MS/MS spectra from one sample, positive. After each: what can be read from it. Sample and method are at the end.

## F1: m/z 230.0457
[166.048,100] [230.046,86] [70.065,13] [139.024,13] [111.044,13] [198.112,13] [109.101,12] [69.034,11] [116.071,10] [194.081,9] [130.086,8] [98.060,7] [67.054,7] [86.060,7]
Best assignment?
Ion C7H13NNaO4S+, likely [M+Na]+ of C7H13NO4S; structure open. Likely class: Carboxylic acids and derivatives. Elutes at 0.3 min.
Structure candidates for C7H13NO4S [M+Na]+, most likely first: N-Acetylmethionine sulfoxide, CC(=O)NC(CCS(C)=O)C(=O)O (0.29); not listed (0.71)
Assigned peaks: 67.054 C5H7+; 69.034 C4H5O+; 70.065 C4H8N+; 86.060 C4H8NO+; 98.060 C5H8NO+; 111.044 C6H7O2+; 116.071 C5H10NO2+; 130.086 C6H12NO2+; 166.048 C6H9NNaO3+; 230.046 C7H13NNaO4S+ precursor

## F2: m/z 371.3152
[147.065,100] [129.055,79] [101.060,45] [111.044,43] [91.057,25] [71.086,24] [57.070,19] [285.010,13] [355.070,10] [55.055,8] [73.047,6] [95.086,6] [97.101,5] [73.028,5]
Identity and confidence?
Formula C22H42O4, ion [M+H]+. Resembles Di(2-ethylhexyl) adipate (CCCCC(CC)COC(=O)CCCCC(=O)OCC(CC)CCCC) but not peak for peak; possibly an isomer. Compound class: Lipids and lipid-like molecules > Fatty Acyls. Elutes at 0.1 min.
Assigned peaks: 55.055 C4H7+; 57.070 C4H9+; 71.086 C5H11+; 101.060 C5H9O2+; 111.044 C6H7O2+; 129.055 C6H9O3+; 147.065 C6H11O4+

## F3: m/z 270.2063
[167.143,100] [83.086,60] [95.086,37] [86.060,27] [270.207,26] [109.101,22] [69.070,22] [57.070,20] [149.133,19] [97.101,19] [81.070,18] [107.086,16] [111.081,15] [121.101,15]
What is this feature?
Composition C15H28NO3+; not identified further. Elutes at 0.6 min.
Assigned peaks: 57.070 C4H9+; 69.070 C5H9+; 81.070 C6H9+; 83.086 C6H11+; 86.060 C4H8NO+; 95.086 C7H11+; 97.101 C7H13+; 107.086 C8H11+; 109.101 C8H13+; 111.081 C7H11O+; 149.133 C11H17+; 167.143 C11H19O+; 270.207 C15H28NO3+ precursor

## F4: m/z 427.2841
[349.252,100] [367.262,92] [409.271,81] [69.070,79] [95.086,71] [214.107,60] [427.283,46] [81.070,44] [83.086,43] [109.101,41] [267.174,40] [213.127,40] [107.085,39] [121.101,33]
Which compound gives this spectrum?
Composition C27H39O4+; not identified further. Elutes at 0.2 min.
Assigned peaks: 69.070 C5H9+; 81.070 C6H9+; 83.086 C6H11+; 95.086 C7H11+; 107.085 C8H11+; 109.101 C8H13+; 213.127 C15H17O+; 267.174 C19H23O+; 349.252 C25H33O+; 367.262 C25H35O2+; 427.283 C27H39O4+ precursor

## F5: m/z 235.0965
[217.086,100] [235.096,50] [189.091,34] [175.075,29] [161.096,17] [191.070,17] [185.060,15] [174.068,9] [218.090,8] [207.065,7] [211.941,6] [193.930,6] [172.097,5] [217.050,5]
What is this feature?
Ion C13H15O4+, likely [M+H]+ of C13H14O4; structure open. Elutes at 0.6 min.
Assigned peaks: 161.096 C11H13O+; 175.075 C11H11O2+; 185.060 C12H9O2+; 189.091 C12H13O2+; 191.070 C11H11O3+; 207.065 C11H11O4+; 217.086 C13H13O3+; 235.096 C13H15O4+ precursor

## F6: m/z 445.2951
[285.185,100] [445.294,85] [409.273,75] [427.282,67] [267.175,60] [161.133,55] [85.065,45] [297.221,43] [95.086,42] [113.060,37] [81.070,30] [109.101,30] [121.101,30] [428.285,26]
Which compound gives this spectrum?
Ion C27H41O5+, likely [M+H]+ of C27H40O5; structure open. Elutes at 0.2 min.
Assigned peaks: 81.070 C6H9+; 85.065 C5H9O+; 95.086 C7H11+; 109.101 C8H13+; 113.060 C6H9O2+; 161.133 C12H17+; 267.175 C19H23O+; 285.185 C19H25O2+; 297.221 C21H29O+; 409.273 C27H37O3+; 445.294 C27H41O5+ precursor

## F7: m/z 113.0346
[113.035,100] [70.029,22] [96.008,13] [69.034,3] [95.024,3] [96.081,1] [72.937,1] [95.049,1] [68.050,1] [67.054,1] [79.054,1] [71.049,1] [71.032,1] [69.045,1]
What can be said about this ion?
Uracil, C4H4N2O2, [M+H]+, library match (level 2). SMILES O=c1cc[nH]c(=O)[nH]1 No standard was run, so an isomer is possible. Elutes at 0.3 min.
Assigned peaks: 69.045 C3H5N2+; 70.029 C3H4NO+; 95.024 C4H3N2O+; 96.008 C4H2NO2+; 113.035 C4H5N2O2+ precursor

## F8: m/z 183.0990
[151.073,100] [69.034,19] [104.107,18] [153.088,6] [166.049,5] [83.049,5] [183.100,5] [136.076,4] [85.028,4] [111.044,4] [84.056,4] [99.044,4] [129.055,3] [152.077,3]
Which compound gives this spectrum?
Composition C6H11N6O+; not identified further. Possibly formed in the source. Elutes at 0.3 min.

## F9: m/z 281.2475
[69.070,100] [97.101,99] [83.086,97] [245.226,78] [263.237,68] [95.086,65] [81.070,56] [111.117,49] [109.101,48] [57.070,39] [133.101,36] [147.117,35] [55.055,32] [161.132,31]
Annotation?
Composition C18H33O2+; not identified further. Likely class: Fatty Acyls. Elutes at 0.2 min.
Assigned peaks: 55.055 C4H7+; 57.070 C4H9+; 69.070 C5H9+; 81.070 C6H9+; 83.086 C6H11+; 95.086 C7H11+; 97.101 C7H13+; 109.101 C8H13+; 111.117 C8H15+; 133.101 C10H13+; 147.117 C11H15+; 245.226 C18H29+; 263.237 C18H31O+

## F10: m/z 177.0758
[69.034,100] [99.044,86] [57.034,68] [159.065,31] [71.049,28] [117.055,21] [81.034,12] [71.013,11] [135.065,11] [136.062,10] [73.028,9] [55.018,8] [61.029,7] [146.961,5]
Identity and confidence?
Composition C7H13O5+; not identified further. Elutes at 0.4 min.
Assigned peaks: 55.018 C3H3O+; 57.034 C3H5O+; 61.029 C2H5O2+; 69.034 C4H5O+; 71.013 C3H3O2+; 71.049 C4H7O+; 73.028 C3H5O2+; 81.034 C5H5O+; 99.044 C5H7O2+; 117.055 C5H9O3+; 135.065 C5H11O4+; 159.065 C7H11O4+

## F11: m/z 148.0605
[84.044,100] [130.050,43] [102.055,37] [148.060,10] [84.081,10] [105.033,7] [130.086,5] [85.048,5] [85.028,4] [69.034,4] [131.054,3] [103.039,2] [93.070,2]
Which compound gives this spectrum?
Level 2: glutamic acid | C5H9NO4 | [M+H]+ | NC(CCC(=O)O)C(=O)O. (Organic acids and derivatives > Carboxylic acids and derivatives). Elutes at 0.3 min.
Assigned peaks: 84.044 C4H6NO+; 85.028 C4H5O2+; 102.055 C4H8NO2+; 130.050 C5H8NO3+; 148.060 C5H10NO4+ precursor

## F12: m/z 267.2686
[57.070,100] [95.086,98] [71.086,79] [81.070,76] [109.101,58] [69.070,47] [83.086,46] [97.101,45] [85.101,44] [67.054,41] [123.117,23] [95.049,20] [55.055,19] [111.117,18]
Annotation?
Composition C18H35O+; not identified further. Elutes at 0.1 min.
Assigned peaks: 55.055 C4H7+; 57.070 C4H9+; 67.054 C5H7+; 69.070 C5H9+; 71.086 C5H11+; 81.070 C6H9+; 83.086 C6H11+; 85.101 C6H13+; 95.086 C7H11+; 97.101 C7H13+; 109.101 C8H13+; 111.117 C8H15+; 123.117 C9H15+

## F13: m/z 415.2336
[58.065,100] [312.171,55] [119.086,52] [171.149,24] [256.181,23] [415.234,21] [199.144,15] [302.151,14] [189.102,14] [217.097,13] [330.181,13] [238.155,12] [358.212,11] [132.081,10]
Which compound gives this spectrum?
Formula C22H30N4O4, ion [M+H]+. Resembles Tentoxin (CC(C)CC1NC(=O)C(C)N(C)C(=O)CNC(=O)C(=Cc2ccccc2)N(C)C1=O) but not peak for peak; possibly an isomer. Compound class: Organic acids and derivatives / Carboxylic acids and derivatives. Elutes at 0.1 min.
Assigned peaks: 58.065 C3H8N+; 132.081 C9H10N+; 171.149 C9H19N2O+; 189.102 C11H13N2O+; 199.144 C10H19N2O2+; 217.097 C12H13N2O2+; 238.155 C12H20N3O2+; 256.181 C16H22N3+; 302.151 C16H20N3O3+; 312.171 C18H22N3O2+; 330.181 C18H24N3O3+; 358.212 C20H28N3O3+; 415.234 C22H31N4O4+ precursor

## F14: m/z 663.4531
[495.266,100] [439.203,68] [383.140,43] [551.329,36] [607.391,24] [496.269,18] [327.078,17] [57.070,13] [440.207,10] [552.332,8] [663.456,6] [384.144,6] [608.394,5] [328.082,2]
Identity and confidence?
Tris(2,4-di-tert-butylphenyl)phosphate, C42H63O4P, [M+H]+, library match (level 2). SMILES CC(C)(C)c1ccc(OP(=O)(Oc2ccc(C(C)(C)C)cc2C(C)(C)C)Oc2ccc(C(C)(C)C)cc2C(C)(C)C)c(C(C)(C)C)c1 Stereochemistry is not determined. Elutes at 0.1 min.
Assigned peaks: 327.078 C18H16O4P+; 383.140 C22H24O4P+; 439.203 C26H32O4P+; 495.266 C30H40O4P+; 551.329 C34H48O4P+; 607.391 C38H56O4P+; 663.456 C42H64O4P+ precursor

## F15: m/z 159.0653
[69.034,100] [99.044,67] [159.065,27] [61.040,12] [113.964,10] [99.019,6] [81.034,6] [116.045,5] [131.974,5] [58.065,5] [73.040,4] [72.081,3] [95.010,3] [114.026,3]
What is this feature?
Composition C7H11O4+; not identified further. Elutes at 0.3 min.
Assigned peaks: 69.034 C4H5O+; 81.034 C5H5O+; 99.044 C5H7O2+; 159.065 C7H11O4+ precursor

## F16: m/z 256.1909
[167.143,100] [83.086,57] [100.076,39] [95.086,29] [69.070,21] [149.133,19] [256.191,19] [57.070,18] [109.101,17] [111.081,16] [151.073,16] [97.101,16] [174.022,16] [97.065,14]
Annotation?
Composition C14H26NO3+; not identified further. Elutes at 0.6 min.
Assigned peaks: 57.070 C4H9+; 69.070 C5H9+; 83.086 C6H11+; 95.086 C7H11+; 97.065 C6H9O+; 97.101 C7H13+; 100.076 C5H10NO+; 109.101 C8H13+; 111.081 C7H11O+; 149.133 C11H17+; 167.143 C11H19O+; 256.191 C14H26NO3+ precursor

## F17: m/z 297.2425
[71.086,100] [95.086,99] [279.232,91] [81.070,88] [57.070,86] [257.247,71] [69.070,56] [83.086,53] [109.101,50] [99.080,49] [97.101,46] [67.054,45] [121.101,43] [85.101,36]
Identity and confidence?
Composition C18H33O3+; not identified further. Elutes at 0.1 min.
Assigned peaks: 57.070 C4H9+; 67.054 C5H7+; 69.070 C5H9+; 71.086 C5H11+; 81.070 C6H9+; 83.086 C6H11+; 85.101 C6H13+; 95.086 C7H11+; 97.101 C7H13+; 99.080 C6H11O+; 109.101 C8H13+; 279.232 C18H31O2+

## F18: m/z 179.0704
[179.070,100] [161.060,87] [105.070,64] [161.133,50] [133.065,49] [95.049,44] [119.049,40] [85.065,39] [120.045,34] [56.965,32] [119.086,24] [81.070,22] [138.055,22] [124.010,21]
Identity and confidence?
Composition C10H11O3+; not identified further. Elutes at 0.7 min.
Structure candidates for C10H10O3 [M+H]+, most likely first: Coniferyl aldehyde, COc1cc(C=CC=O)ccc1O (0.07); 3-(2-hydroxy-3-methoxyphenyl)prop-2-enal, COc1cccc(C=CC=O)c1O (0.05); 3-(2-hydroxy-4-methoxyphenyl)prop-2-enal, COc1ccc(C=CC=O)c(O)c1 (0.04); not listed (0.84)
Assigned peaks: 81.070 C6H9+; 95.049 C6H7O+; 105.070 C8H9+; 119.049 C8H7O+; 133.065 C9H9O+; 161.060 C10H9O2+; 179.070 C10H11O3+ precursor

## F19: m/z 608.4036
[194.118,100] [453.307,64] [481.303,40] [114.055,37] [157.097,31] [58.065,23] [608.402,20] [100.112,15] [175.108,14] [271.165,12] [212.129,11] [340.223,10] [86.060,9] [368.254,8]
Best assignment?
Ion C31H54N5O7+, likely [M+H]+ of C31H53N5O7; structure open. Likely class: Peptidomimetics. Elutes at 0.6 min.
Structure candidates for C31H53N5O7 [M+H]+, most likely first: CCC(C)C1NC(=O)C2CCCN2C(=O)C(C(C)CC)OC(=O)CCNC(=O)C(C)N(C)C(=O)C(C(C)CC)N(C)C1=O (0.07); CCC(C)C1N=C(O)C2CCCN2C(=O)C(CC(C)C)OC(=O)CCN=C(O)C(C)N(C)C(=O)C(C(C)CC)N(C)C1=O (0.06); not listed (0.87)
Assigned peaks: 58.065 C3H8N+; 86.060 C4H8NO+; 100.112 C6H14N+; 114.055 C5H8NO2+; 157.097 C7H13N2O2+; 175.108 C7H15N2O3+; 194.118 C11H16NO2+; 212.129 C11H18NO3+; 271.165 C13H23N2O4+; 340.223 C17H30N3O4+; 368.254 C19H34N3O4+; 453.307 C23H41N4O5+; 481.303 C24H41N4O6+; 608.402 C31H54N5O7+ precursor

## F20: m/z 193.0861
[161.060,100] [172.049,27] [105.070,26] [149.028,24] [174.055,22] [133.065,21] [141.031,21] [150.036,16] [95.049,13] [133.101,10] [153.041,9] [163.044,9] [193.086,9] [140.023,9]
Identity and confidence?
Composition C11H13O3+; not identified further. Elutes at 0.3 min.
Assigned peaks: 95.049 C6H7O+; 105.070 C8H9+; 133.065 C9H9O+; 161.060 C10H9O2+; 193.086 C11H13O3+ precursor

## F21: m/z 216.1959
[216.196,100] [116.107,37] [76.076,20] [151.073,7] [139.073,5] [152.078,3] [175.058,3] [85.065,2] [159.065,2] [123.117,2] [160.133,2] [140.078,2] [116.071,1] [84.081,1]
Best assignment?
Ion C12H26NO2+, likely [M+H]+ of C12H25NO2; structure open. Elutes at 0.3 min.
Structure candidates for C12H25NO2 [M+H]+, most likely first: 1-(2-hydroxypropyl)-2,2,6,6-tetramethylpiperidin-4-ol, CC(O)CN1C(C)(C)CC(O)CC1(C)C (0.30); 1-(3-hydroxypropyl)-2,2,6,6-tetramethylpiperidin-4-ol, CC1(C)CC(O)CC(C)(C)N1CCCO (in silico) (0.08); 1-(2-methoxyethyl)-2,2,6,6-tetramethylpiperidin-4-ol, COCCN1C(C)(C)CC(O)CC1(C)C (0.04); not listed (0.58)
Assigned peaks: 76.076 C3H10NO+; 85.065 C5H9O+; 116.107 C6H14NO+; 123.117 C9H15+; 160.133 C8H18NO2+; 216.196 C12H26NO2+ precursor

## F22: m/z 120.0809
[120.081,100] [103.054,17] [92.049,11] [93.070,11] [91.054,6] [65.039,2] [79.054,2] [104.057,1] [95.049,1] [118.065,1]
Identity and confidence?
Composition C8H10N+; not identified further. Elutes at 0.5 min.
Assigned peaks: 65.039 C5H5+; 79.054 C6H7+; 91.054 C7H7+; 92.049 C6H6N+; 93.070 C7H9+; 103.054 C8H7+; 120.081 C8H10N+ precursor

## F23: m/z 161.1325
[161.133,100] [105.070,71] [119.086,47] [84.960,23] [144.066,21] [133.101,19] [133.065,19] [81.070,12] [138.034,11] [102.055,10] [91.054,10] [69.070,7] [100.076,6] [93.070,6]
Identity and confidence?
Composition C12H17+; not identified further. Elutes at 0.4 min.
Assigned peaks: 69.070 C5H9+; 81.070 C6H9+; 91.054 C7H7+; 93.070 C7H9+; 105.070 C8H9+; 119.086 C9H11+; 133.101 C10H13+; 161.133 C12H17+ precursor

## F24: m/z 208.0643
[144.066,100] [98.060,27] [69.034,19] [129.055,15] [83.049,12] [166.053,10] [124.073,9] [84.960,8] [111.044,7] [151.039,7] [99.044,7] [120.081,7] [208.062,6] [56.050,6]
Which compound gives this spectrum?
Ion C7H14NO4S+, likely [M+H]+ of C7H13NO4S; structure open. Elutes at 0.4 min.
Structure candidates for C7H13NO4S [M+H]+, most likely first: N-Acetylmethionine sulfoxide, CC(=O)NC(CCS(C)=O)C(=O)O (0.46); not listed (0.54)
Assigned peaks: 56.050 C3H6N+; 69.034 C4H5O+; 83.049 C5H7O+; 98.060 C5H8NO+; 99.044 C5H7O2+; 111.044 C6H7O2+; 129.055 C6H9O3+; 144.066 C6H10NO3+; 166.053 C5H12NO3S+; 208.062 C7H14NO4S+ precursor

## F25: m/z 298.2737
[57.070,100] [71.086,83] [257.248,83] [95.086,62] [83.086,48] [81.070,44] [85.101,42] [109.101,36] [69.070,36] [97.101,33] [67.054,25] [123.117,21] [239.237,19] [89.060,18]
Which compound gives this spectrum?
Composition C18H36NO2+; not identified further. Elutes at 0.2 min.
Assigned peaks: 57.070 C4H9+; 67.054 C5H7+; 69.070 C5H9+; 71.086 C5H11+; 81.070 C6H9+; 83.086 C6H11+; 85.101 C6H13+; 95.086 C7H11+; 97.101 C7H13+; 109.101 C8H13+; 123.117 C9H15+; 239.237 C16H31O+; 257.248 C16H33O2+

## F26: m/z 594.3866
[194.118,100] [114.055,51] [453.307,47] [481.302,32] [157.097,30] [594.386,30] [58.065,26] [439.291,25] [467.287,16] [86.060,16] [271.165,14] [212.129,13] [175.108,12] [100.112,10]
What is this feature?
Ion C30H52N5O7+, likely [M+H]+ of C30H51N5O7; structure open. Likely class: Peptidomimetics. Elutes at 0.2 min.
Structure candidates for C30H51N5O7 [M+H]+, most likely first: Destruxin B, CCC(C)C1N=C(O)C2CCCN2C(=O)C(CC(C)C)OC(=O)CCN=C(O)C(C)N(C)C(=O)C(C(C)C)N(C)C1=O (0.10); Bursaphelocide-B, CCC(C)C1N=C(O)C2CCCN2C(=O)C(C(C)CC)OC(=O)CCN=C(O)C(C)N(C)C(=O)C(C(C)C)N(C)C1=O (0.05); not listed (0.85)
Assigned peaks: 58.065 C3H8N+; 86.060 C4H8NO+; 100.112 C6H14N+; 114.055 C5H8NO2+; 157.097 C7H13N2O2+; 175.108 C7H15N2O3+; 194.118 C11H16NO2+; 212.129 C11H18NO3+; 271.165 C13H23N2O4+; 439.291 C22H39N4O5+; 453.307 C23H41N4O5+; 467.287 C23H39N4O6+; 481.302 C24H41N4O6+; 594.386 C30H52N5O7+ precursor

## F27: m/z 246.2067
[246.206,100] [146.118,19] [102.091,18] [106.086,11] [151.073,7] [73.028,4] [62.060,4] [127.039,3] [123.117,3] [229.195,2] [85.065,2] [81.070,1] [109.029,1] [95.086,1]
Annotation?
Composition C13H28NO3+; not identified further. Elutes at 0.5 min.
Assigned peaks: 62.060 C2H8NO+; 73.028 C3H5O2+; 81.070 C6H9+; 85.065 C5H9O+; 95.086 C7H11+; 102.091 C5H12NO+; 106.086 C4H12NO2+; 123.117 C9H15+; 146.118 C7H16NO2+; 246.206 C13H28NO3+ precursor

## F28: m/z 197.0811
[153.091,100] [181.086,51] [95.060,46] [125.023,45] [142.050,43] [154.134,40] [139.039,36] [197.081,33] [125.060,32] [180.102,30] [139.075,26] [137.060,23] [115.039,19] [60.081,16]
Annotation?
Composition C10H13O4+; not identified further. Elutes at 0.2 min.
Assigned peaks: 115.039 C5H7O3+; 125.023 C6H5O3+; 125.060 C7H9O2+; 137.060 C8H9O2+; 139.039 C7H7O3+; 139.075 C8H11O2+; 153.091 C9H13O2+; 197.081 C10H13O4+ precursor

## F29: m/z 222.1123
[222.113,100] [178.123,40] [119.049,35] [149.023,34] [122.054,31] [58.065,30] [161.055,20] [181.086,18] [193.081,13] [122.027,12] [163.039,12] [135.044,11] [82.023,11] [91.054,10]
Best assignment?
Composition C12H16NO3+; not identified further. Elutes at 0.4 min.
Assigned peaks: 58.065 C3H8N+; 91.054 C7H7+; 119.049 C8H7O+; 135.044 C8H7O2+; 149.023 C8H5O3+; 163.039 C9H7O3+; 178.123 C11H16NO+; 181.086 C10H13O3+; 222.113 C12H16NO3+ precursor

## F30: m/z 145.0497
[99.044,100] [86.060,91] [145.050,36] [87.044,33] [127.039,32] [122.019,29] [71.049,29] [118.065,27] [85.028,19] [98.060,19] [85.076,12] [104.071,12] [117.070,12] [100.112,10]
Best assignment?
Composition C6H9O4+; not identified further. Elutes at 0.4 min.
Assigned peaks: 71.049 C4H7O+; 85.028 C4H5O2+; 87.044 C4H7O2+; 99.044 C5H7O2+; 127.039 C6H7O3+; 145.050 C6H9O4+ precursor

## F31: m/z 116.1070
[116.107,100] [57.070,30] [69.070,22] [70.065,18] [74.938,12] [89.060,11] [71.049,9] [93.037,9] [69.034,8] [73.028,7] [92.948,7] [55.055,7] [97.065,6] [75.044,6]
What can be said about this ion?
Composition C6H14NO+; not identified further. Elutes at 0.2 min.
Assigned peaks: 55.055 C4H7+; 57.070 C4H9+; 69.070 C5H9+; 70.065 C4H8N+; 71.049 C4H7O+; 116.107 C6H14NO+ precursor

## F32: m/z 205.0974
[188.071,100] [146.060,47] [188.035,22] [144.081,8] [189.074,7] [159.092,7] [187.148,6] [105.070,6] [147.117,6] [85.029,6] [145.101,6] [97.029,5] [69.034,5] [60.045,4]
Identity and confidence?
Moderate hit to Tryptophan, NC(Cc1c[nH]c2ccccc12)C(=O)O; C11H12N2O2 as [M+H]+. The formula is firmer than the structure. The spectrum does not separate it from O=C(O)CNCc1c[nH]c2ccccc12. Elutes at 0.7 min.
Assigned peaks: 144.081 C10H10N+; 146.060 C9H8NO+; 159.092 C10H11N2+; 188.071 C11H10NO2+

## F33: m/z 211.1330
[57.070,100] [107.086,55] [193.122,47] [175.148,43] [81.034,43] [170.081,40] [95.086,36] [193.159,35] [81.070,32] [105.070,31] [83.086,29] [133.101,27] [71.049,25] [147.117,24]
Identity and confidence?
The ion is best explained as C12H19O3+. Elutes at 0.1 min.
Assigned peaks: 57.070 C4H9+; 71.049 C4H7O+; 81.034 C5H5O+; 81.070 C6H9+; 83.086 C6H11+; 95.086 C7H11+; 105.070 C8H9+; 107.086 C8H11+; 133.101 C10H13+; 147.117 C11H15+; 193.122 C12H17O2+

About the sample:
Species: Alternaria
Instrument: Q Exactive
Preparation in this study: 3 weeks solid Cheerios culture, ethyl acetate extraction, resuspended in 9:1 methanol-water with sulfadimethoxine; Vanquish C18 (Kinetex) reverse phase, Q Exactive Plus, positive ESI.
Material: fungal culture extract
Time: 3 weeks
Method: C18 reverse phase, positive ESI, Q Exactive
Extract: ethyl acetate
Project: Chemical and Genetic Fungal Diversity
Keywords: LCMS, ALTERNARIA
